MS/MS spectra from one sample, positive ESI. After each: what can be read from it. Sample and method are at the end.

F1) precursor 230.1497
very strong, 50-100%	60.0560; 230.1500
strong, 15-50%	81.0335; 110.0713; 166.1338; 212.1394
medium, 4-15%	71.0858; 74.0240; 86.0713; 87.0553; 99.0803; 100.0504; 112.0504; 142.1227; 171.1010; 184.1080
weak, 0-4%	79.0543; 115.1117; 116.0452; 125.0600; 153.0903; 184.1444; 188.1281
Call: C10H20N3O3+; most likely C10H19N3O3 as [M+H]+. No structure assigned. Confidence 0.94. Eluted at 2.4 min.
Peak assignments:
  230.1500 precursor
  212.1394 C10H18N3O2+
  184.1080 C8H14N3O2+
  171.1010 C9H15O3+
  166.1338 C9H16N3+
  142.1227 C8H16NO+
  112.0504 C4H6N3O+
  110.0713 C5H8N3+
  100.0504 C3H6N3O+
  99.0803 C6H11O+
  87.0553 C3H7N2O+
  86.0713 C3H8N3+
  81.0335 C5H5O+
  74.0240 C2H4NO2+
  71.0858 C5H11+
Ranked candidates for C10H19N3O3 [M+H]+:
  CCCCCC(=O)CC(N=C(N)N)C(=O)O (in silico): 0.16
  none of these: 0.84

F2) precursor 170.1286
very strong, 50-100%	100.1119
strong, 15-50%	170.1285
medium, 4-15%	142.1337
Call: C8H16N3O+; most likely C8H15N3O as [M+H]+. No structure assigned. Confidence 0.99. Eluted at 2.4 min.
Peak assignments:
  170.1285 precursor
  142.1337 C7H16N3+
  100.1119 C6H14N+
Ranked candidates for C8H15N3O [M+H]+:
  2-amino-4-pentyl-1,4-dihydroimidazol-5-one, CCCCCC1N=C(N)NC1=O: 0.49
  2-amino-4-methyl-4-(2-methylpropyl)-1H-imidazol-5-one, CC(C)CC1(C)N=C(N)NC1=O: 0.04
  none of these: 0.47

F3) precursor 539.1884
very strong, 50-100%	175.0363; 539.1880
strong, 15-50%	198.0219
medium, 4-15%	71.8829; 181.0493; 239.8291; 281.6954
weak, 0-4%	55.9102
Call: Not annotated. Eluted at 2.7 min.

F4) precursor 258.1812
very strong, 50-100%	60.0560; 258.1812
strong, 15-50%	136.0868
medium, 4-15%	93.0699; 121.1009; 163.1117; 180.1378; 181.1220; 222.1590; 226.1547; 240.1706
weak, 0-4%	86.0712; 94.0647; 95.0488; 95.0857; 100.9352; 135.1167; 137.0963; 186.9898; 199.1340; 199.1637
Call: Tentative composition C12H24N3O3+. Confidence 0.64. Eluted at 1.8 min.
Peak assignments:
  258.1812 precursor
  240.1706 C12H22N3O2+
  226.1547 C11H20N3O2+
  181.1220 C11H17O2+
  180.1378 C11H18NO+
  163.1117 C11H15O+
  136.0868 C7H10N3+
  135.1167 C10H15+
  121.1009 C9H13+
  93.0699 C7H9+
  86.0712 C3H8N3+

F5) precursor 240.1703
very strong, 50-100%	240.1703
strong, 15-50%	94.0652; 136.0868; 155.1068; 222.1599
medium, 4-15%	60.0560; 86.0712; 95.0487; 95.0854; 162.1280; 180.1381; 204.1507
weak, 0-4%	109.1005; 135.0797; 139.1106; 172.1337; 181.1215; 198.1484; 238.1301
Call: The ion is C12H22N3O2+. Confidence 0.97. Eluted at 2.2 min.
Peak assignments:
  240.1703 precursor
  222.1599 C12H20N3O+
  198.1484 C11H20NO2+
  181.1215 C11H17O2+
  180.1381 C11H18NO+
  172.1337 C9H18NO2+
  162.1280 C11H16N+
  155.1068 C9H15O2+
  136.0868 C7H10N3+
  135.0797 C9H11O+
  109.1005 C8H13+
  95.0854 C7H11+
  95.0487 C6H7O+
  94.0652 C6H8N+
  86.0712 C3H8N3+

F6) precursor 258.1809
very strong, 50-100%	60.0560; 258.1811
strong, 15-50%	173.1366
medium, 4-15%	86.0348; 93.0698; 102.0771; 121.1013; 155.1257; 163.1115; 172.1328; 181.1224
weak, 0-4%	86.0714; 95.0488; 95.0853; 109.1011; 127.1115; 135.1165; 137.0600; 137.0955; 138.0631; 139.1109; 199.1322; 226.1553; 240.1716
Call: The ion is C12H24N3O3+. Another ion of the same compound would help confirm this. Confidence 0.93. Eluted at 2.2 min.
Peak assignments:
  258.1811 precursor
  181.1224 C11H17O2+
  172.1328 C9H18NO2+
  163.1115 C11H15O+
  121.1013 C9H13+
  93.0698 C7H9+

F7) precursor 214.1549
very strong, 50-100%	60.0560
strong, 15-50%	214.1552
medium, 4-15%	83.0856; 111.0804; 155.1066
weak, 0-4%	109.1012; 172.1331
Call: The ion is C10H20N3O2+. Confidence 0.95. Eluted at 2.1 min.
Peak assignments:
  214.1552 precursor
  155.1066 C9H15O2+
  111.0804 C7H11O+
  83.0856 C6H11+

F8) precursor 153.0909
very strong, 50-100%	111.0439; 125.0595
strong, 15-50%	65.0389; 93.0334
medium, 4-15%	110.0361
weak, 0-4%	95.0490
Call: The ion is C9H13O2+. Confidence 1.00. Eluted at 2.5 min.
Peak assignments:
  125.0595 C7H9O2+
  111.0439 C6H7O2+
  93.0334 C6H5O+
  65.0389 C5H5+

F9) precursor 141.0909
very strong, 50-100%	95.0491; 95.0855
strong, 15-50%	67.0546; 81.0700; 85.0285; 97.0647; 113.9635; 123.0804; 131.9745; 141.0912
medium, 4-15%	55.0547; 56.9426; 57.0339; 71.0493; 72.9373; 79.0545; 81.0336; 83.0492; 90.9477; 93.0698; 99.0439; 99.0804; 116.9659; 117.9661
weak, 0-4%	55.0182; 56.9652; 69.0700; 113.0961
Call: C8H13O2+; most likely C8H12O2 as [M+H]+. No structure assigned. Confidence 0.74. Eluted at 1.4 min.
Peak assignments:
  141.0912 precursor
  123.0804 C8H11O+
  99.0804 C6H11O+
  99.0439 C5H7O2+
  97.0647 C6H9O+
  95.0855 C7H11+
  95.0491 C6H7O+
  93.0698 C7H9+
  85.0285 C4H5O2+
  83.0492 C5H7O+
  81.0700 C6H9+
  81.0336 C5H5O+
  79.0545 C6H7+
  71.0493 C4H7O+
  67.0546 C5H7+
  57.0339 C3H5O+
  55.0547 C4H7+

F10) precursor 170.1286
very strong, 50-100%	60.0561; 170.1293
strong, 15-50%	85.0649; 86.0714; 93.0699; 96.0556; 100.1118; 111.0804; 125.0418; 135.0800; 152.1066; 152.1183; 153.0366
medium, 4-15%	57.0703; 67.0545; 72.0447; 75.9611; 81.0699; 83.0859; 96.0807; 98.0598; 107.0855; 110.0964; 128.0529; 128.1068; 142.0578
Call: Tentative composition C8H16N3O+. Confidence 0.81. Eluted at 1.4 min.
Peak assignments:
  170.1293 precursor
  152.1183 C8H14N3+
  128.1068 C7H14NO+
  111.0804 C7H11O+
  110.0964 C7H12N+
  100.1118 C6H14N+
  98.0598 C5H8NO+
  96.0807 C6H10N+
  96.0556 C4H6N3+
  93.0699 C7H9+
  86.0714 C3H8N3+
  85.0649 C5H9O+
  83.0859 C6H11+
  81.0699 C6H9+
  72.0447 C3H6NO+
  67.0545 C5H7+
  57.0703 C4H9+

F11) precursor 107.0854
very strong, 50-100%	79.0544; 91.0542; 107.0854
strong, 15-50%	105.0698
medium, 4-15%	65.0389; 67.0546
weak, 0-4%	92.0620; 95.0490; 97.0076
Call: The ion is C8H11+. Confidence 1.00. Eluted at 2.3 min.
Peak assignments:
  107.0854 precursor
  91.0542 C7H7+
  79.0544 C6H7+
  67.0546 C5H7+
  65.0389 C5H5+

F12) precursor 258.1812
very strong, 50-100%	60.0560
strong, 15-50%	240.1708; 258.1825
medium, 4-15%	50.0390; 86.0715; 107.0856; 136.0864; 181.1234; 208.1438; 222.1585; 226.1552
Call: Tentative composition C12H24N3O3+. Confidence 0.66. Eluted at 1.4 min.
Peak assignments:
  258.1825 precursor
  240.1708 C12H22N3O2+
  226.1552 C11H20N3O2+
  208.1438 C11H18N3O+
  136.0864 C7H10N3+
  107.0856 C8H11+
  86.0715 C3H8N3+

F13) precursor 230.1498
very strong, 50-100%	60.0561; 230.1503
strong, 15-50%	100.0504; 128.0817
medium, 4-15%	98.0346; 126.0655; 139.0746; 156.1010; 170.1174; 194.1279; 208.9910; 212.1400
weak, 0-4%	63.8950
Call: Tentative composition C10H20N3O3+. Confidence 0.73. Eluted at 2.0 min.
Peak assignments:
  230.1503 precursor
  212.1400 C10H18N3O2+
  194.1279 C10H16N3O+
  170.1174 C9H16NO2+
  156.1010 C8H14NO2+
  139.0746 C8H11O2+
  128.0817 C5H10N3O+
  126.0655 C5H8N3O+
  100.0504 C3H6N3O+
  98.0346 C3H4N3O+
Ranked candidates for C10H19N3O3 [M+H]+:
  N=C(N)NC(=O)CCCCCCCC(=O)O (in silico): 0.15
  none of these: 0.85

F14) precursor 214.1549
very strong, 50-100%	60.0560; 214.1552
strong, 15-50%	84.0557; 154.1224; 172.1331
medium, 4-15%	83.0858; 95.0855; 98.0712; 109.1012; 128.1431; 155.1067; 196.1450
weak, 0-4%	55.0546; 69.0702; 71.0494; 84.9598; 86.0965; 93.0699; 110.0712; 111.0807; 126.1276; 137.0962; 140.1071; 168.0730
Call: The ion is C10H20N3O2+. Confidence 0.95. Eluted at 2.5 min.
Peak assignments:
  214.1552 precursor
  196.1450 C10H18N3O+
  172.1331 C9H18NO2+
  155.1067 C9H15O2+
  154.1224 C9H16NO+
  140.1071 C8H14NO+
  137.0962 C9H13O+
  128.1431 C8H18N+
  111.0807 C7H11O+
  109.1012 C8H13+
  98.0712 C4H8N3+
  95.0855 C7H11+
  84.0557 C3H6N3+
  83.0858 C6H11+

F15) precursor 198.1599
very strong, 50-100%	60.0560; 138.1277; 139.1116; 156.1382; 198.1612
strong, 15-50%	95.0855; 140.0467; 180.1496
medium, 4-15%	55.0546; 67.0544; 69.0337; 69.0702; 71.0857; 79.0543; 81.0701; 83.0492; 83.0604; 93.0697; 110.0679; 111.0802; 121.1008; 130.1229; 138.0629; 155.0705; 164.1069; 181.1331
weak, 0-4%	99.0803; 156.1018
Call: The ion is C10H20N3O+. Confidence 0.98. Eluted at 2.6 min.
Peak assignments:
  198.1612 precursor
  181.1331 C10H17N2O+
  180.1496 C10H18N3+
  156.1382 C9H18NO+
  139.1116 C9H15O+
  138.1277 C9H16N+
  130.1229 C7H16NO+
  121.1008 C9H13+
  111.0802 C7H11O+
  99.0803 C6H11O+
  95.0855 C7H11+
  93.0697 C7H9+
  83.0604 C4H7N2+
  83.0492 C5H7O+
  81.0701 C6H9+
  79.0543 C6H7+
  71.0857 C5H11+
  69.0702 C5H9+
  69.0337 C4H5O+
  67.0544 C5H7+
  55.0546 C4H7+

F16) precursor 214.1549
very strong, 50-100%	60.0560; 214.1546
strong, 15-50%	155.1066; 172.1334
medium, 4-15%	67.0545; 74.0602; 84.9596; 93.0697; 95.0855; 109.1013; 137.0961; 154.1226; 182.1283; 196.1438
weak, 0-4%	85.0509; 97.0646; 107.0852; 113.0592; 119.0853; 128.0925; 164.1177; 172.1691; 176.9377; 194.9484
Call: The ion is C10H20N3O2+. Confidence 0.95. Eluted at 1.7 min.
Peak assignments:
  214.1546 precursor
  196.1438 C10H18N3O+
  182.1283 C9H16N3O+
  172.1334 C9H18NO2+
  155.1066 C9H15O2+
  154.1226 C9H16NO+
  137.0961 C9H13O+
  109.1013 C8H13+
  95.0855 C7H11+
  93.0697 C7H9+
  74.0602 C3H8NO+
  67.0545 C5H7+

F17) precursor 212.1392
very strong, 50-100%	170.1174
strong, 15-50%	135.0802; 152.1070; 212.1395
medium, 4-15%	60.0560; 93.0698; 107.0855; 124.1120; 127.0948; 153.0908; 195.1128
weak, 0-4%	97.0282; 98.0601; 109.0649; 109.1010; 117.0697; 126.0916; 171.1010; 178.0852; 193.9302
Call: The ion is C10H18N3O2+. Confidence 0.97. Eluted at 1.7 min.
Peak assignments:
  212.1395 precursor
  195.1128 C10H15N2O2+
  170.1174 C9H16NO2+
  153.0908 C9H13O2+
  152.1070 C9H14NO+
  135.0802 C9H11O+
  124.1120 C8H14N+
  107.0855 C8H11+
  93.0698 C7H9+

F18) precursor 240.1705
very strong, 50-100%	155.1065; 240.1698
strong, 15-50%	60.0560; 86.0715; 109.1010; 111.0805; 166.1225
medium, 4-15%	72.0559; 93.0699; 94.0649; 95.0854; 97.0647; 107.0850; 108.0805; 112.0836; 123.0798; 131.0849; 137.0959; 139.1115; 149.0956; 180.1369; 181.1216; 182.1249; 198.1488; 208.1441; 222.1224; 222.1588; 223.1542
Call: The ion is C12H22N3O2+. Confidence 0.95. Eluted at 2.6 min.
Peak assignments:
  240.1698 precursor
  208.1441 C11H18N3O+
  198.1488 C11H20NO2+
  181.1216 C11H17O2+
  166.1225 C10H16NO+
  155.1065 C9H15O2+
  149.0956 C10H13O+
  139.1115 C9H15O+
  137.0959 C9H13O+
  131.0849 C10H11+
  123.0798 C8H11O+
  111.0805 C7H11O+
  109.1010 C8H13+
  108.0805 C7H10N+
  107.0850 C8H11+
  97.0647 C6H9O+
  95.0854 C7H11+
  94.0649 C6H8N+
  93.0699 C7H9+
  86.0715 C3H8N3+

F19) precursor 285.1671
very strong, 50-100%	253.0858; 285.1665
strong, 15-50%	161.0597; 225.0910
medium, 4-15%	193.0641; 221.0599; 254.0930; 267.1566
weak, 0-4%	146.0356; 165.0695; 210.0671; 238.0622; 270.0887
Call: Not annotated. Eluted at 1.8 min.

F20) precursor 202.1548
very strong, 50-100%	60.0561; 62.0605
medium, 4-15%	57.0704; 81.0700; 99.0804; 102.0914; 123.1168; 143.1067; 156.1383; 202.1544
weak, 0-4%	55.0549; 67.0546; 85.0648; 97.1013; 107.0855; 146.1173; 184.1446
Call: The ion is C9H20N3O2+. Confidence 0.99. Eluted at 1.8 min.
Peak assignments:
  202.1544 precursor
  143.1067 C8H15O2+
  102.0914 C5H12NO+
  99.0804 C6H11O+
  81.0700 C6H9+
  62.0605 C2H8NO+
  57.0704 C4H9+

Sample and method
Source given for the study: environmental samples
MS platform: Q Exactive
Preparation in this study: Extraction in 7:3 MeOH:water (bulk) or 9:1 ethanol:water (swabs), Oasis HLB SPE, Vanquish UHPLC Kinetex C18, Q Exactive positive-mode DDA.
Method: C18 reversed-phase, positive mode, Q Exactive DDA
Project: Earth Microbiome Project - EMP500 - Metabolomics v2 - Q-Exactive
